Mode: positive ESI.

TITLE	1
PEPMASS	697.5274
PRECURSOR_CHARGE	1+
(697.525,999) precursor
(638.451,391) C34H66NNaO6P+ loss of C3H9N
(514.459,233)
(695.302,9)
(146.981,8)
(474.465,7)
(492.478,5)
END
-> Lipid SM 32:1;O2 (C37H75N2O6P, [M+Na]+); chains and positions are not fixed. tR 5.1 min.

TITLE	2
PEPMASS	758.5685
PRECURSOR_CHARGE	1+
(758.564,999) precursor
(698.531,143)
(184.072,140) C5H15NO4P+
(639.450,27)
(697.523,21)
(638.453,12)
(617.514,8) C39H69O5+ loss of C3H12NO3P
(515.456,7) C31H64O3P+
(699.458,6)
(492.470,6)
(493.478,5)
END
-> Fragments are those of a phosphatidylcholine. Mass fits PC 34:2, C42H80NO8P, as [M+H]+. Sum composition; the individual chains are not resolved. tR 5.1 min.

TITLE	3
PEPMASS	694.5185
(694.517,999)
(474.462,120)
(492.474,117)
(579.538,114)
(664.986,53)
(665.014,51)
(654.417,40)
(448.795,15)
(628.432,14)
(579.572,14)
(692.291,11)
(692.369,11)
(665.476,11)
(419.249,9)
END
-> No confident match or formula. tR 5.1 min.

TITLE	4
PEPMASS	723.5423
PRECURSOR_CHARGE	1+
(723.540,999) precursor
(664.467,322) C36H68NNaO6P+ loss of C3H9N
(540.475,212)
(721.232,9)
(500.483,7)
(146.981,5)
END
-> Ion C39H77N2NaO6P+, likely [M+Na]+ of C39H77N2O6P; structure open. Class: Sphingolipids. tR 5.2 min.

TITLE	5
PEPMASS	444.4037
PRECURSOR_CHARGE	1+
(427.379,999) C26H51O4+ loss of NH3
(185.117,922) C10H17O3+
(315.252,262) C18H35O4+ loss of C8H19N
(149.095,91) C10H13O+
(139.109,88)
(71.084,68) C5H11+
(427.301,62)
(315.198,60)
(297.247,52)
(121.100,49) C9H13+
(57.074,45)
(297.227,39)
(203.133,32)
(427.416,31)
END
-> Ion C26H54NO4+, likely [M+NH4]+ of C26H50O4; structure open. Class: Fatty Acyls. tR 5.5 min.
Structure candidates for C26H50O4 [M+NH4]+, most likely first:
  Dioctyl sebacate, CCCCCCCCOC(=O)CCCCCCCCC(=O)OCCCCCCCC 30%
  bis (2ethylhexyl) sebacate, CCCCC(CC)COC(=O)CCCCCCCCC(=O)OCC(CC)CCCC 9%
  bis(6-methylheptyl) decanedioate, CC(C)CCCCCOC(=O)CCCCCCCCC(=O)OCCCCCC(C)C 7%
  not listed 54%

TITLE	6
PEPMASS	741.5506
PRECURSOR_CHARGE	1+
(741.551,999) precursor
(682.479,265) C36H70NNaO7P+ loss of C3H9N
(558.485,152)
(730.543,77)
(184.072,17)
(723.508,12)
(731.531,11)
(569.450,10)
(693.451,9)
(731.515,5)
END
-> Ion C39H79N2NaO7P+, likely [M+Na]+ of C39H79N2O7P; structure open. Class: Sphingolipids. tR 5.6 min.

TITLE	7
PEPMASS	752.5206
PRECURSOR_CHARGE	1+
(752.521,999) precursor
(693.446,171) C37H67NaO8P+ loss of C3H9N
(569.453,135)
(547.469,40)
(146.980,17)
END
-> Ion C40H76NNaO8P+, likely [M+Na]+ of C40H76NO8P; structure open. Class: Glycerophospholipids. tR 5.7 min.

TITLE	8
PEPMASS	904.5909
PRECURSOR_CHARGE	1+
(627.535,999) C41H71O4+
(887.563,203) C47H84O13P+ loss of NH3
(904.591,185) precursor
(341.305,51) C21H41O3+
END
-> Ion C47H87NO13P+, likely [M+NH4]+ of C47H83O13P; structure open. Class: Glycerophospholipids. tR 5.8 min.

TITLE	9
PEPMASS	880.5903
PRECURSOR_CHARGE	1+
(603.532,999) C39H71O4+
(880.596,256) precursor
(863.560,87) C45H84O13P+ loss of NH3
(862.631,74)
(863.593,43)
(863.621,33)
(184.074,17)
(820.526,15)
(601.602,14)
(845.626,13)
END
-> [M+NH4]+ of PI 36:2, C45H83O13P (rule-based lipid annotation). tR 5.9 min.

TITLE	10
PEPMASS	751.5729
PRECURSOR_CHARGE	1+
(751.571,999) precursor
(692.500,249) C38H72NNaO6P+ loss of C3H9N
(568.504,164)
(478.349,8)
(749.180,7)
(528.513,7)
(549.491,7)
END
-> Lipid SM 36:2;O2 (C41H81N2O6P, [M+Na]+); chains and positions are not fixed. tR 6.1 min.

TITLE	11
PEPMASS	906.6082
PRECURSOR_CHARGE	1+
(629.552,999) C41H73O4+
(906.596,117) precursor
(806.565,103)
(807.573,71) C43H84O11P+ loss of C4H5NO2
(889.588,64)
(889.556,42)
(862.545,23)
(806.605,17)
(889.610,14)
(889.628,14)
(808.593,13)
(583.377,11)
(184.071,10)
END
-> [M+NH4]+ of PI 38:3, C47H85O13P (rule-based lipid annotation). tR 6.1 min.

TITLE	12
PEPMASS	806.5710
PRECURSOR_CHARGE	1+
(806.566,999) precursor
(184.072,245) C5H15NO4P+
(803.996,54)
(124.999,29) C2H6O4P+
(496.339,16)
(184.857,16)
(184.962,14)
(185.167,13)
(86.097,11) C5H12N+
(185.065,10)
(550.327,10) C30H49NO6P+
(623.500,8)
(478.326,8)
(166.061,6)
END
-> phosphatidylcholine; PC 38:6; C46H80NO8P; [M+H]+. Sum composition; the individual chains are not resolved. tR 6.1 min.

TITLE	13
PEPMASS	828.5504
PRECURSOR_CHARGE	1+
(828.551,999) precursor
(769.478,178) C43H71NaO8P+ loss of C3H9N
(645.484,157)
(623.502,14)
(825.911,6)
(146.982,6)
END
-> Ion C46H80NNaO8P+, likely [M+Na]+ of C46H80NO8P; structure open. Class: Glycerophospholipids. tR 6.2 min.

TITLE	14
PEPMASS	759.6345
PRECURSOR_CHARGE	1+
(184.072,999) C5H15NO4P+
(185.075,408)
(757.151,150)
(124.999,85)
(86.097,31)
(497.342,28)
(184.961,25)
(496.338,24)
(576.505,18)
(166.062,17)
END
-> sphingomyelin; SM 38:1;O2; C43H87N2O6P; [M+H]+. Only the total of carbons and double bonds is known. tR 6.2 min.

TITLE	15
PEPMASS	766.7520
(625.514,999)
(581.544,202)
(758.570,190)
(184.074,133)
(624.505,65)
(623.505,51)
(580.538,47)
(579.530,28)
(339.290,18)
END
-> Not annotated. tR 6.3 min.

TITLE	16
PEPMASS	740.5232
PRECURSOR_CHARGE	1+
(599.502,999) C39H67O4+ loss of C2H8NO4P
(740.521,598) precursor
(313.273,110) C19H37O3+
(330.278,10)
END
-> Composition C41H75NO8P+; not identified further. Class: Glycerophospholipids. tR 6.4 min.

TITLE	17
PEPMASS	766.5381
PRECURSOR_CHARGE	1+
(625.519,999) C41H69O4+ loss of C2H8NO4P
(184.073,325) C5H15NO4P+
(339.290,85) C21H39O3+
(764.124,15)
(581.543,14)
(526.329,13)
END
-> Composition C43H77NO8P+; not identified further. Class: Glycerophospholipids. tR 6.5 min.

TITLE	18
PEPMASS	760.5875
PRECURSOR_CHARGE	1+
(760.583,999) precursor
(184.072,272) C5H15NO4P+
(758.161,58)
(124.999,33) C2H6O4P+
(184.858,23)
(496.339,22) C24H51NO7P+
(185.065,18)
(185.168,18)
(184.963,16)
(86.097,13) C5H12N+
(504.342,11) C26H51NO6P+
(577.518,10)
(166.062,8)
(478.328,7)
END
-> Level 3: PC 34:1 | C42H82NO8P | [M+H]+. Only the total of carbons and double bonds is known. tR 6.8 min.

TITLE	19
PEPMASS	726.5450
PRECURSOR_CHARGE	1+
(726.545,999) precursor
(337.272,368) C21H37O3+
(390.275,226)
(585.528,145) C39H69O3+ loss of C2H8NO4P
(363.291,50)
(460.285,27) C23H43NO6P+
(364.264,26) C25H34NO+
(708.539,22)
(305.285,13)
(577.520,13)
(464.325,10)
(292.294,9)
(339.291,8)
(567.513,7)
END
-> Lipid PE O-36:4 (C41H76NO7P, [M+H]+); chains and positions are not fixed. tR 6.8 min.

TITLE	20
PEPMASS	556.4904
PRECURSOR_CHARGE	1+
(521.456,999) C33H61O4+ loss of H2O + NH3
(556.499,286) precursor
(313.274,217) C19H37O3+
(311.259,211) C19H35O3+
(285.243,201) C17H33O3+
(283.229,190)
(339.290,145) C21H39O3+
(257.214,103)
(539.475,89)
(265.256,20)
(257.243,15)
(183.175,13)
(211.203,12)
(123.116,11)
END
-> Ion C33H66NO5+, likely [M+NH4]+ of C33H62O5; structure open. Class: Glycerolipids. tR 6.9 min.

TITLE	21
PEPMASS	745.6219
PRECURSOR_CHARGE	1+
(745.617,999) precursor
(604.539,572) C35H75NO4P+ loss of C7H11NO2
(184.072,341) C5H15NO4P+
(603.534,38)
(727.603,9)
(125.000,8)
END
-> Lipid: SM 37:1;O2 (C42H85N2O6P, [M+H]+). tR 6.9 min.

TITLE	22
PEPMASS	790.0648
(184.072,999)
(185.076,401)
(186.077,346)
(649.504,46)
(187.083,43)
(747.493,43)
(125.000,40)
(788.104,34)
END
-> Not annotated. tR 6.9 min.

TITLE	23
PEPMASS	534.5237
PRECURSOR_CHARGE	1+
(264.269,999) C18H34N+
(534.524,969) precursor
(282.280,181) C18H36NO+
(516.514,167) C35H66NO+ loss of H2O
(252.269,125) C17H34N+
(504.514,57) C34H66NO+ loss of CH2O
(270.280,27)
(532.825,16)
END
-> Composition C35H68NO2+; not identified further. Class: Sphingolipids. tR 7.1 min.

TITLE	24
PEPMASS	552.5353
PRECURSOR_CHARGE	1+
(534.524,999) C35H68NO2+ loss of H2O
(264.268,979) C18H34N+
(552.535,279) precursor
(516.514,249) C35H66NO+ loss of 2 H2O
(282.279,248) C18H36NO+
(252.269,166) C17H34N+
(504.514,81) C34H66NO+ loss of CH4O2
(270.279,42) C17H36NO+
(532.824,21)
END
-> Fragments are those of a ceramide. Mass fits Cer 18:1;O2/17:0, C35H69NO3, as [M+H]+. Double-bond positions are not determined. tR 7.1 min.

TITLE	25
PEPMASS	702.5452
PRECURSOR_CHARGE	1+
(702.542,999) precursor
(339.287,353) C21H39O3+
(364.262,185)
(561.526,101) C37H69O3+ loss of C2H8NO4P
(313.278,52)
(390.277,45) C20H41NO4P+
(311.265,37)
(392.290,31) C20H43NO4P+
(462.310,27)
(311.251,21)
(438.307,19)
(313.262,16)
(266.283,13)
(338.215,12)
END
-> Ion C39H77NO7P+, likely [M+H]+ of C39H76NO7P; structure open. Class: Glycerophospholipids. tR 7.2 min.

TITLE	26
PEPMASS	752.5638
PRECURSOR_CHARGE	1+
(752.558,999) precursor
(361.272,279) C23H37O3+
(392.292,197)
(611.539,94) C41H71O3+ loss of C2H8NO4P
(389.305,27) C25H41O3+
(484.279,23) C25H43NO6P+
(294.316,23) C20H40N+
(734.538,16)
(364.262,15)
(307.303,14)
(363.287,12) C23H39O3+
(269.226,12) C20H29+
(203.181,11)
(750.161,9)
END
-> Lipid PE O-38:5 (C43H78NO7P, [M+H]+); chains and positions are not fixed. tR 7.2 min.

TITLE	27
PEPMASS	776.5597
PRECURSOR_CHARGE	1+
(776.562,999) precursor
(385.273,342)
(392.292,165)
(635.541,82) C43H71O3+ loss of C2H8NO4P
(184.071,23)
(758.550,16) C45H77NO6P+ loss of H2O
(508.285,14) C27H43NO6P+
(307.297,12)
(384.055,8)
(185.077,7)
(774.107,7)
(294.314,6)
(758.520,5)
END
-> Composition C45H79NO7P+; not identified further. Class: Glycerophospholipids. tR 7.2 min.

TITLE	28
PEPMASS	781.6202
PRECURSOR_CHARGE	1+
(781.619,999) precursor
(722.546,247) C40H78NNaO6P+ loss of C3H9N
(598.554,137)
END
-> Ion C43H87N2NaO6P+, likely [M+Na]+ of C43H87N2O6P; structure open. Class: Sphingolipids. tR 7.2 min.

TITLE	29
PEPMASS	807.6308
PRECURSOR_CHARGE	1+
(807.635,999) precursor
(748.562,241) C42H80NNaO6P+ loss of C3H9N
(624.568,148)
(579.534,25)
(720.553,16)
(184.073,12)
END
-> Lipid SM 40:2;O2 (C45H89N2O6P, [M+Na]+); chains and positions are not fixed. tR 7.3 min.

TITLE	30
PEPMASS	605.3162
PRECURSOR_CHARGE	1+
(605.315,999) precursor
(279.114,210)
(335.178,168) C19H28O3P+
(271.205,83) C19H27O+
(223.051,69) C11H12O3P+
(549.252,43)
(215.142,35) C15H19O+
(297.126,32)
(493.186,29)
(343.087,26)
(241.061,18)
(361.095,15)
(213.164,14) C16H21+
(243.175,13) C17H23O+
END
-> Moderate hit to Bis (2,4-di-tert-butylphenyl) pentaerythritol diphosphite, CC(C)(C)c1ccc(OP2OCC3(CO2)COP(Oc2ccc(C(C)(C)C)cc2C(C)(C)C)OC3)c(C(C)(C)C)c1; C33H50O6P2 as [M+H]+. The formula is firmer than the structure. tR 7.3 min.

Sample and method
Organism: Homo sapiens
Study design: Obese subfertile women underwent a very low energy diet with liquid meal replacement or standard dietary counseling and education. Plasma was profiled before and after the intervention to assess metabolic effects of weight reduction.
Sample metadata: material: plasma
Project: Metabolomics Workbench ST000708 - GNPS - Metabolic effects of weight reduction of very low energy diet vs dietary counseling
